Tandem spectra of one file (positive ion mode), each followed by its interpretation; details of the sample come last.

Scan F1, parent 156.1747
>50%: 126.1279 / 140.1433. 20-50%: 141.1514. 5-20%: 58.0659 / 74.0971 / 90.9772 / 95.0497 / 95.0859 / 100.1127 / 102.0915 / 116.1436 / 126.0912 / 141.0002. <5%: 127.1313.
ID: Composition C10H22N+; not identified further. Retention 28.9 min.
Peak assignments: 58.0659 = C3H8N+ (loss of C7H14); 74.0971 = C4H12N+ (loss of C6H10); 100.1127 = C6H14N+ (loss of C4H8); 116.1436 = C7H18N+ (loss of C3H4); 126.1279 = C8H16N+ (loss of C2H6); 140.1433 = C9H18N+ (loss of CH4)

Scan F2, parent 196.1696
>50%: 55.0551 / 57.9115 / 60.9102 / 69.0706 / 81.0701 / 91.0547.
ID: Composition C12H22NO+; not identified further. Retention 28.8 min.
Peak assignments: 55.0551 = C4H7+; 69.0706 = C5H9+; 81.0701 = C6H9+; 91.0547 = C7H7+

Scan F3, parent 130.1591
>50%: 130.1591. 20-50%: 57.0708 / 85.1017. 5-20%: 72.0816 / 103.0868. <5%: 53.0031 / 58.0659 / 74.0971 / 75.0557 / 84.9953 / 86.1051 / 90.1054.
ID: Composition C8H20N+; not identified further. Likely class: Organonitrogen compounds. Retention 28.8 min.
Peak assignments: 57.0708 = C4H9+ (loss of C4H11N); 58.0659 = C3H8N+ (loss of C5H12); 72.0816 = C4H10N+ (loss of C4H10); 74.0971 = C4H12N+ (loss of C4H8); 85.1017 = C6H13+ (loss of C2H7N); 130.1591 = C8H20N+ (precursor)

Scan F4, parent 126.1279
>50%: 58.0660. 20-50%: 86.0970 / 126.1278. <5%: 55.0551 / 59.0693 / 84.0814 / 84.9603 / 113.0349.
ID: Composition C8H16N+; not identified further. Possibly formed in the source. Retention 28.9 min.
Peak assignments: 58.0660 = C3H8N+ (loss of C5H8); 86.0970 = C5H12N+ (loss of C3H4); 126.1278 = C8H16N+ (precursor)

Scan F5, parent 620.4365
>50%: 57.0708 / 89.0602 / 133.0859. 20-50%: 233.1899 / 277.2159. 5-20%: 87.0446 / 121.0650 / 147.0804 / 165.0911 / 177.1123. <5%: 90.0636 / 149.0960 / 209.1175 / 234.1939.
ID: Likely formula C32H58O10 ([M+NH4]+, ion C32H62NO10+). Retention 29.0 min.
Peak assignments: 57.0708 = C4H9+; 87.0446 = C4H7O2+; 89.0602 = C4H9O2+; 121.0650 = C8H9O+; 133.0859 = C6H13O3+; 147.0804 = C10H11O+; 165.0911 = C10H13O2+; 177.1123 = C8H17O4+; 233.1899 = C16H25O+; 277.2159 = C18H29O2+
Ranked candidates for C32H58O10 [M+NH4]+: Igepal CA, CC(C)(C)CC(C)(C)c1ccc(OCCOCCOCCOCCOCCOCCOCCOCCOCCO)cc1 (48%); CCCCCCCCc1ccc(OCCOCCOCCOCCOCCOCCOCCOCCOCCO)cc1 (10%); other (42%)

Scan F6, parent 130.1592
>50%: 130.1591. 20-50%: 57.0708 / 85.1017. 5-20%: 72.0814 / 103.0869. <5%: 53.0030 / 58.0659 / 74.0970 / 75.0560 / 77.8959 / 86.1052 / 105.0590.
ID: Composition C8H20N+; not identified further. Likely class: Organonitrogen compounds. Retention 29.0 min.
Peak assignments: 57.0708 = C4H9+ (loss of C4H11N); 58.0659 = C3H8N+ (loss of C5H12); 72.0814 = C4H10N+ (loss of C4H10); 74.0970 = C4H12N+ (loss of C4H8); 85.1017 = C6H13+ (loss of C2H7N); 130.1591 = C8H20N+ (precursor)

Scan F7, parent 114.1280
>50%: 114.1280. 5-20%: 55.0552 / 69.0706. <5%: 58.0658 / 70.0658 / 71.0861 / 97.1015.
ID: Likely formula C7H15N ([M+H]+, ion C7H16N+). Retention 28.9 min.
Peak assignments: 55.0552 = C4H7+ (loss of C3H9N); 58.0658 = C3H8N+ (loss of C4H8); 69.0706 = C5H9+ (loss of C2H7N); 70.0658 = C4H8N+ (loss of C3H8); 71.0861 = C5H11+ (loss of C2H5N); 97.1015 = C7H13+ (loss of NH3); 114.1280 = C7H16N+ (precursor)
Ranked candidates for C7H15N [M+H]+: Azocane, C1CCCNCCC1 (10%); 2,6-Dimethylpiperidine, CC1CCCC(C)N1 (4%); hept-6-en-1-amine, C=CCCCCCN (3%); N-ethenyl-3-methylbutan-1-amine, C=CNCCC(C)C (3%); other (80%)

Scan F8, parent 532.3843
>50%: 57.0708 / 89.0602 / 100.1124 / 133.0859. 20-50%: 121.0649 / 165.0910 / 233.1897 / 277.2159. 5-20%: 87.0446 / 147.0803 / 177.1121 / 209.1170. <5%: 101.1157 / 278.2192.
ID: Composition C28H54NO8+; not identified further. Retention 29.0 min.
Peak assignments: 57.0708 = C4H9+; 87.0446 = C4H7O2+; 121.0649 = C8H9O+; 147.0803 = C10H11O+; 165.0910 = C10H13O2+; 209.1170 = C12H17O3+; 233.1897 = C16H25O+; 277.2159 = C18H29O2+

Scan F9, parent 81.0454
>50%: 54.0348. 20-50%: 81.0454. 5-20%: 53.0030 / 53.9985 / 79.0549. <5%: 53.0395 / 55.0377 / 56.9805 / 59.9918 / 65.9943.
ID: No annotation. Retention 28.7 min.

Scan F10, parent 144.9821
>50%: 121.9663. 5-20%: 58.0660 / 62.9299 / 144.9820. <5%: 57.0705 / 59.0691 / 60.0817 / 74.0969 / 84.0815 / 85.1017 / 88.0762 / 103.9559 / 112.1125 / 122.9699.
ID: No confident match or formula. Retention 28.7 min.

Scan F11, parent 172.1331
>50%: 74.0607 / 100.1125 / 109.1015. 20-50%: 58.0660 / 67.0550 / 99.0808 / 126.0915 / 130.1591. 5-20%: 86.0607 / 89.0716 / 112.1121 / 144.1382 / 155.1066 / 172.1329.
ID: Composition C9H18NO2+; not identified further. Possibly formed in the source. Retention 28.7 min.
Peak assignments: 67.0550 = C5H7+; 99.0808 = C6H11O+ (loss of C3H7NO); 109.1015 = C8H13+ (loss of CH5NO2); 155.1066 = C9H15O2+ (loss of NH3); 172.1329 = C9H18NO2+ (precursor)

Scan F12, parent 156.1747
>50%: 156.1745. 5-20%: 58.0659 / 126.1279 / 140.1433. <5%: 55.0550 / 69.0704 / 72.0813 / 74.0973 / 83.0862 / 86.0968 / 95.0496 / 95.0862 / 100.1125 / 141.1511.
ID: Composition C10H22N+; not identified further. Retention 28.9 min.
Peak assignments: 55.0550 = C4H7+; 58.0659 = C3H8N+ (loss of C7H14); 69.0704 = C5H9+ (loss of C5H13N); 72.0813 = C4H10N+ (loss of C6H12); 74.0973 = C4H12N+ (loss of C6H10); 83.0862 = C6H11+ (loss of C4H11N); 86.0968 = C5H12N+ (loss of C5H10); 100.1125 = C6H14N+ (loss of C4H8); 126.1279 = C8H16N+ (loss of C2H6); 140.1433 = C9H18N+ (loss of CH4); 156.1745 = C10H22N+ (precursor)
Ranked candidates for C10H22N [M]+: 1,1,4,4-tetramethylazepan-1-ium, CC1(C)CCC[N+](C)(C)CC1 (10%); 1,1,2,2,3,3-hexamethylpyrrolidin-1-ium, CC1(C)CC[N+](C)(C)C1(C)C (4%); other (86%)

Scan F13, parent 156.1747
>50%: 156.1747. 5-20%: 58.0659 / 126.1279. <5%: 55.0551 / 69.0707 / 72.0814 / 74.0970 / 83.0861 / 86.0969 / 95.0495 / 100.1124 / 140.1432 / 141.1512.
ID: Composition C10H22N+; not identified further. Retention 28.8 min.
Peak assignments: 55.0551 = C4H7+; 58.0659 = C3H8N+ (loss of C7H14); 69.0707 = C5H9+ (loss of C5H13N); 72.0814 = C4H10N+ (loss of C6H12); 74.0970 = C4H12N+ (loss of C6H10); 83.0861 = C6H11+ (loss of C4H11N); 86.0969 = C5H12N+ (loss of C5H10); 100.1124 = C6H14N+ (loss of C4H8); 126.1279 = C8H16N+ (loss of C2H6); 140.1432 = C9H18N+ (loss of CH4); 156.1747 = C10H22N+ (precursor)
Ranked candidates for C10H22N [M]+: 1,1,4,4-tetramethylazepan-1-ium, CC1(C)CCC[N+](C)(C)CC1 (10%); 1,1,2,2,3,3-hexamethylpyrrolidin-1-ium, CC1(C)CC[N+](C)(C)C1(C)C (4%); other (86%)

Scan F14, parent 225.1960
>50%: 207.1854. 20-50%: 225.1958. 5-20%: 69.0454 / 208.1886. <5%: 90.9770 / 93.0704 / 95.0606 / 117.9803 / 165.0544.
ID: Likely formula C13H24N2O ([M+H]+, ion C13H25N2O+). Retention 28.8 min.
Peak assignments: 69.0454 = C3H5N2+; 207.1854 = C13H23N2+ (loss of H2O); 225.1958 = C13H25N2O+ (precursor)
Ranked candidates for C13H24N2O [M+H]+: 1-(1H-imidazol-2-yl)decan-1-ol, CCCCCCCCCC(O)c1ncc[nH]1 (36%); 1-(1H-imidazol-2-yl)decan-2-ol, CCCCCCCCC(O)Cc1ncc[nH]1 (12%); CCCCCCCCCC(O)c1cnc[nH]1 (in silico) (4%); other (48%)

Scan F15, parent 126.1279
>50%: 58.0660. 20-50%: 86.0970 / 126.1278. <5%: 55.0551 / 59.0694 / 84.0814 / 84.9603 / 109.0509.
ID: Composition C8H16N+; not identified further. Possibly formed in the source. Retention 28.7 min.
Peak assignments: 58.0660 = C3H8N+ (loss of C5H8); 86.0970 = C5H12N+ (loss of C3H4); 126.1278 = C8H16N+ (precursor)

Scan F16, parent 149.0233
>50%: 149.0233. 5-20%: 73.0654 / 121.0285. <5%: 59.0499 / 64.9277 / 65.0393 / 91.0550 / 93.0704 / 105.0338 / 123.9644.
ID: Composition C8H5O3+; not identified further. Possibly formed in the source. Retention 28.9 min.
Peak assignments: 65.0393 = C5H5+ (loss of C3O3); 105.0338 = C7H5O+ (loss of CO2); 121.0285 = C7H5O2+ (loss of CO); 149.0233 = C8H5O3+ (precursor)

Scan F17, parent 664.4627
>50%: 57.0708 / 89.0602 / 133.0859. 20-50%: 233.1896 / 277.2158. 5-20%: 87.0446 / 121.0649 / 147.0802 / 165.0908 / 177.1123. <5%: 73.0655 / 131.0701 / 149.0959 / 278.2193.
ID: Likely formula C34H62O11 ([M+NH4]+, ion C34H66NO11+). Retention 28.9 min.
Peak assignments: 57.0708 = C4H9+; 87.0446 = C4H7O2+; 89.0602 = C4H9O2+; 121.0649 = C8H9O+; 133.0859 = C6H13O3+; 147.0802 = C10H11O+; 165.0908 = C10H13O2+; 177.1123 = C8H17O4+; 233.1896 = C16H25O+; 277.2158 = C18H29O2+
Ranked candidates for C34H62O11 [M+NH4]+: Oxtoxynol-10, CC(C)(C)CC(C)(C)c1ccc(OCCOCCOCCOCCOCCOCCOCCOCCOCCOCCO)cc1 (48%); CCCCCCCCc1ccc(OCCOCCOCCOCCOCCOCCOCCOCCOCCOCCO)cc1 (10%); other (42%)

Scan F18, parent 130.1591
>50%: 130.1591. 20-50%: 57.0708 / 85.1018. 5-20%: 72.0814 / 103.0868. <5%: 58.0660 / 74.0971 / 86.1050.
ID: Composition C8H20N+; not identified further. Likely class: Organonitrogen compounds. Retention 28.8 min.
Peak assignments: 57.0708 = C4H9+ (loss of C4H11N); 58.0660 = C3H8N+ (loss of C5H12); 72.0814 = C4H10N+ (loss of C4H10); 74.0971 = C4H12N+ (loss of C4H8); 85.1018 = C6H13+ (loss of C2H7N); 130.1591 = C8H20N+ (precursor)

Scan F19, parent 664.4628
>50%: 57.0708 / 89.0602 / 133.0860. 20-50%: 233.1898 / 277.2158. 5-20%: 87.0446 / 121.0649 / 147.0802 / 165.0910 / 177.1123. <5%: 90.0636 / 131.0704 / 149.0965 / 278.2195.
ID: Likely formula C34H62O11 ([M+NH4]+, ion C34H66NO11+). Retention 28.8 min.
Peak assignments: 57.0708 = C4H9+; 87.0446 = C4H7O2+; 89.0602 = C4H9O2+; 121.0649 = C8H9O+; 131.0704 = C6H11O3+; 133.0860 = C6H13O3+; 147.0802 = C10H11O+; 149.0965 = C10H13O+; 165.0910 = C10H13O2+; 177.1123 = C8H17O4+; 233.1898 = C16H25O+; 277.2158 = C18H29O2+
Ranked candidates for C34H62O11 [M+NH4]+: Oxtoxynol-10, CC(C)(C)CC(C)(C)c1ccc(OCCOCCOCCOCCOCCOCCOCCOCCOCCOCCO)cc1 (48%); CCCCCCCCc1ccc(OCCOCCOCCOCCOCCOCCOCCOCCOCCOCCO)cc1 (10%); other (42%)

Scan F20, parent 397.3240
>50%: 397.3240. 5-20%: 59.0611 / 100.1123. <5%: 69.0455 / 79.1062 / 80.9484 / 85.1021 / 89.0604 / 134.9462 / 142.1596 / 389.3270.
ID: Unassigned. Retention 29.0 min.

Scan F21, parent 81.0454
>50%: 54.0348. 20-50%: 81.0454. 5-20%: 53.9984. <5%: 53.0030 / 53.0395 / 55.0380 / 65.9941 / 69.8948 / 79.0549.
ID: No confident match or formula. Retention 28.9 min.

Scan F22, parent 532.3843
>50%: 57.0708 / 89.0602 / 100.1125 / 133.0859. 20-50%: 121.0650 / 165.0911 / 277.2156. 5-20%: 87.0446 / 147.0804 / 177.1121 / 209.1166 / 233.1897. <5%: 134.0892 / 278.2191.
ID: Composition C28H54NO8+; not identified further. Retention 28.7 min.
Peak assignments: 57.0708 = C4H9+; 87.0446 = C4H7O2+; 121.0650 = C8H9O+; 147.0804 = C10H11O+; 165.0911 = C10H13O2+; 209.1166 = C12H17O3+; 233.1897 = C16H25O+; 277.2156 = C18H29O2+

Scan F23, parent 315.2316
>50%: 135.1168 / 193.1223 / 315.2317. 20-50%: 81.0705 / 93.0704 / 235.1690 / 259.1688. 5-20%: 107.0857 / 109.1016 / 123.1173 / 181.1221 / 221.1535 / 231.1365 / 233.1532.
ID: Likely formula C21H30O2 ([M+H]+, ion C21H31O2+). Retention 29.0 min.
Peak assignments: 81.0705 = C6H9+; 93.0704 = C7H9+; 107.0857 = C8H11+; 109.1016 = C8H13+; 123.1173 = C9H15+; 135.1168 = C10H15+; 181.1221 = C11H17O2+; 193.1223 = C12H17O2+; 221.1535 = C14H21O2+ (loss of C7H10); 233.1532 = C15H21O2+ (loss of C6H10); 235.1690 = C15H23O2+ (loss of C6H8); 259.1688 = C17H23O2+ (loss of C4H8); 315.2317 = C21H31O2+ (precursor)
Ranked candidates for C21H30O2 [M+H]+: delta9-Tetrahydrocannabinol, CCCCCc1cc(O)c2c(c1)OC(C)(C)C1CCC(C)=CC21 (21%); Cannabidiol, C=C(C)C1CCC(C)=CC1c1c(O)cc(CCCCC)cc1O (19%); Isotetrahydrocannabinol, C=C(C)C1CCC2(C)CC1c1c(O)cc(CCCCC)cc1O2 (4%); C=C(C)C1CCC=C(C)C1c1c(O)cc(CCCCC)cc1O (4%); CC=CC1CCC(C)=CC1c1c(O)cc(CCCCC)cc1O (4%); other (48%)

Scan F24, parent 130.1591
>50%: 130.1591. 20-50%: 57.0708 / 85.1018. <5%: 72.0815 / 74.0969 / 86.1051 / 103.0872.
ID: Composition C8H20N+; not identified further. Retention 28.9 min.
Peak assignments: 57.0708 = C4H9+ (loss of C4H11N); 72.0815 = C4H10N+ (loss of C4H10); 74.0969 = C4H12N+ (loss of C4H8); 85.1018 = C6H13+ (loss of C2H7N); 130.1591 = C8H20N+ (precursor)

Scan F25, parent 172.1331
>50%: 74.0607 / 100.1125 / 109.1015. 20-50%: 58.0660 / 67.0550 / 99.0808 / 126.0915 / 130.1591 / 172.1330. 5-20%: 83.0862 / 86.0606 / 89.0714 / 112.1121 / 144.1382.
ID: Composition C9H18NO2+; not identified further. Retention 28.9 min.
Peak assignments: 67.0550 = C5H7+; 83.0862 = C6H11+ (loss of C3H7NO2); 99.0808 = C6H11O+ (loss of C3H7NO); 109.1015 = C8H13+ (loss of CH5NO2); 172.1330 = C9H18NO2+ (precursor)

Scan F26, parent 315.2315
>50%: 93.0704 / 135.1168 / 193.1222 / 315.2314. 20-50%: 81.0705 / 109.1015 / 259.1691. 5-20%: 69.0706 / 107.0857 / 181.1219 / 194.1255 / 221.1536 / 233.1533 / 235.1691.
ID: Likely formula C21H30O2 ([M+H]+, ion C21H31O2+). Retention 28.8 min.
Peak assignments: 69.0706 = C5H9+; 81.0705 = C6H9+; 93.0704 = C7H9+; 107.0857 = C8H11+; 109.1015 = C8H13+; 135.1168 = C10H15+; 181.1219 = C11H17O2+; 193.1222 = C12H17O2+; 221.1536 = C14H21O2+ (loss of C7H10); 233.1533 = C15H21O2+ (loss of C6H10); 235.1691 = C15H23O2+ (loss of C6H8); 259.1691 = C17H23O2+ (loss of C4H8); 315.2314 = C21H31O2+ (precursor)
Ranked candidates for C21H30O2 [M+H]+: delta9-Tetrahydrocannabinol, CCCCCc1cc(O)c2c(c1)OC(C)(C)C1CCC(C)=CC21 (21%); Cannabidiol, C=C(C)C1CCC(C)=CC1c1c(O)cc(CCCCC)cc1O (19%); Isotetrahydrocannabinol, C=C(C)C1CCC2(C)CC1c1c(O)cc(CCCCC)cc1O2 (4%); C=C(C)C1CCC=C(C)C1c1c(O)cc(CCCCC)cc1O (4%); CC=CC1CCC(C)=CC1c1c(O)cc(CCCCC)cc1O (4%); other (48%)

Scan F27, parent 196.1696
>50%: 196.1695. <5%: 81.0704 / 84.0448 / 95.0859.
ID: Composition C12H22NO+; not identified further. Retention 28.9 min.
Peak assignments: 81.0704 = C6H9+; 84.0448 = C4H6NO+; 95.0859 = C7H11+; 196.1695 = C12H22NO+ (precursor)

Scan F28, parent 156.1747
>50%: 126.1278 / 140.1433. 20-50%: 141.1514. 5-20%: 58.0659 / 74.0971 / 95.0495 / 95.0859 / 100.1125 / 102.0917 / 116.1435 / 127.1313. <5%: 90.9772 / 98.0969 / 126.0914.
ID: Composition C10H22N+; not identified further. Retention 29.0 min.
Peak assignments: 58.0659 = C3H8N+ (loss of C7H14); 74.0971 = C4H12N+ (loss of C6H10); 100.1125 = C6H14N+ (loss of C4H8); 116.1435 = C7H18N+ (loss of C3H4); 126.1278 = C8H16N+ (loss of C2H6); 140.1433 = C9H18N+ (loss of CH4)

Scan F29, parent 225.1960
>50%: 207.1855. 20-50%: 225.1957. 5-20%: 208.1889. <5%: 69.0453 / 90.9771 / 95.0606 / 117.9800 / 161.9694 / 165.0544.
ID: Likely formula C13H24N2O ([M+H]+, ion C13H25N2O+). Retention 28.9 min.
Peak assignments: 69.0453 = C3H5N2+; 207.1855 = C13H23N2+ (loss of H2O); 225.1957 = C13H25N2O+ (precursor)
Ranked candidates for C13H24N2O [M+H]+: 1-(1H-imidazol-2-yl)decan-1-ol, CCCCCCCCCC(O)c1ncc[nH]1 (36%); 1-(1H-imidazol-2-yl)decan-2-ol, CCCCCCCCC(O)Cc1ncc[nH]1 (12%); CCCCCCCCCC(O)c1cnc[nH]1 (in silico) (4%); other (48%)

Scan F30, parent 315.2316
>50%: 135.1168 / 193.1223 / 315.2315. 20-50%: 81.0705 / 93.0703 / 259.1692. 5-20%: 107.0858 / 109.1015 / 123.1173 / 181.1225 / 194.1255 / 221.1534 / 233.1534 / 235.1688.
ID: Likely formula C21H30O2 ([M+H]+, ion C21H31O2+). Retention 28.9 min.
Peak assignments: 81.0705 = C6H9+; 93.0703 = C7H9+; 107.0858 = C8H11+; 109.1015 = C8H13+; 123.1173 = C9H15+; 135.1168 = C10H15+; 181.1225 = C11H17O2+; 193.1223 = C12H17O2+; 221.1534 = C14H21O2+ (loss of C7H10); 233.1534 = C15H21O2+ (loss of C6H10); 235.1688 = C15H23O2+ (loss of C6H8); 259.1692 = C17H23O2+ (loss of C4H8); 315.2315 = C21H31O2+ (precursor)
Ranked candidates for C21H30O2 [M+H]+: delta9-Tetrahydrocannabinol, CCCCCc1cc(O)c2c(c1)OC(C)(C)C1CCC(C)=CC21 (21%); Cannabidiol, C=C(C)C1CCC(C)=CC1c1c(O)cc(CCCCC)cc1O (19%); Isotetrahydrocannabinol, C=C(C)C1CCC2(C)CC1c1c(O)cc(CCCCC)cc1O2 (4%); C=C(C)C1CCC=C(C)C1c1c(O)cc(CCCCC)cc1O (4%); CC=CC1CCC(C)=CC1c1c(O)cc(CCCCC)cc1O (4%); other (48%)

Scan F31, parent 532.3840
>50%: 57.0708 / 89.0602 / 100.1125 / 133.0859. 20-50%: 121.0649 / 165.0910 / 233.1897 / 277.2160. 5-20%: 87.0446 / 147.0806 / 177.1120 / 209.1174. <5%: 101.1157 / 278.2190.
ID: Composition C28H54NO8+; not identified further. Retention 28.9 min.
Peak assignments: 57.0708 = C4H9+; 87.0446 = C4H7O2+; 121.0649 = C8H9O+; 147.0806 = C10H11O+; 165.0910 = C10H13O2+; 209.1174 = C12H17O3+; 233.1897 = C16H25O+; 277.2160 = C18H29O2+

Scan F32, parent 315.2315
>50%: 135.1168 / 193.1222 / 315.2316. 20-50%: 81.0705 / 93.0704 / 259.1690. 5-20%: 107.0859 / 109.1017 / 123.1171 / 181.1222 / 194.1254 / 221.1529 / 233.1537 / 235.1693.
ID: Likely formula C21H30O2 ([M+H]+, ion C21H31O2+). Retention 28.9 min.
Peak assignments: 81.0705 = C6H9+; 93.0704 = C7H9+; 107.0859 = C8H11+; 109.1017 = C8H13+; 123.1171 = C9H15+; 135.1168 = C10H15+; 181.1222 = C11H17O2+; 193.1222 = C12H17O2+; 221.1529 = C14H21O2+ (loss of C7H10); 233.1537 = C15H21O2+ (loss of C6H10); 235.1693 = C15H23O2+ (loss of C6H8); 259.1690 = C17H23O2+ (loss of C4H8); 315.2316 = C21H31O2+ (precursor)
Ranked candidates for C21H30O2 [M+H]+: delta9-Tetrahydrocannabinol, CCCCCc1cc(O)c2c(c1)OC(C)(C)C1CCC(C)=CC21 (21%); Cannabidiol, C=C(C)C1CCC(C)=CC1c1c(O)cc(CCCCC)cc1O (19%); Isotetrahydrocannabinol, C=C(C)C1CCC2(C)CC1c1c(O)cc(CCCCC)cc1O2 (4%); C=C(C)C1CCC=C(C)C1c1c(O)cc(CCCCC)cc1O (4%); CC=CC1CCC(C)=CC1c1c(O)cc(CCCCC)cc1O (4%); other (48%)

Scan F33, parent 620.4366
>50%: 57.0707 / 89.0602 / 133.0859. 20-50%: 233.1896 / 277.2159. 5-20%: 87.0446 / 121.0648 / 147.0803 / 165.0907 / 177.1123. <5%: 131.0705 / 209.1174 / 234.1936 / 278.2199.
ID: Likely formula C32H58O10 ([M+NH4]+, ion C32H62NO10+). Retention 28.8 min.
Peak assignments: 57.0707 = C4H9+; 87.0446 = C4H7O2+; 89.0602 = C4H9O2+; 121.0648 = C8H9O+; 133.0859 = C6H13O3+; 147.0803 = C10H11O+; 165.0907 = C10H13O2+; 177.1123 = C8H17O4+; 209.1174 = C12H17O3+; 233.1896 = C16H25O+; 277.2159 = C18H29O2+
Ranked candidates for C32H58O10 [M+NH4]+: Igepal CA, CC(C)(C)CC(C)(C)c1ccc(OCCOCCOCCOCCOCCOCCOCCOCCOCCO)cc1 (48%); CCCCCCCCc1ccc(OCCOCCOCCOCCOCCOCCOCCOCCOCCO)cc1 (10%); other (42%)

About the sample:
Study organism: Water
Preparation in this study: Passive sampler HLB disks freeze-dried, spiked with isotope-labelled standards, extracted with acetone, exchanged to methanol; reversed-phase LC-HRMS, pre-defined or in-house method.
Material: drinking water passive sampler extract
Method: in-house method, reversed-phase LC-HRMS
Keywords: Network
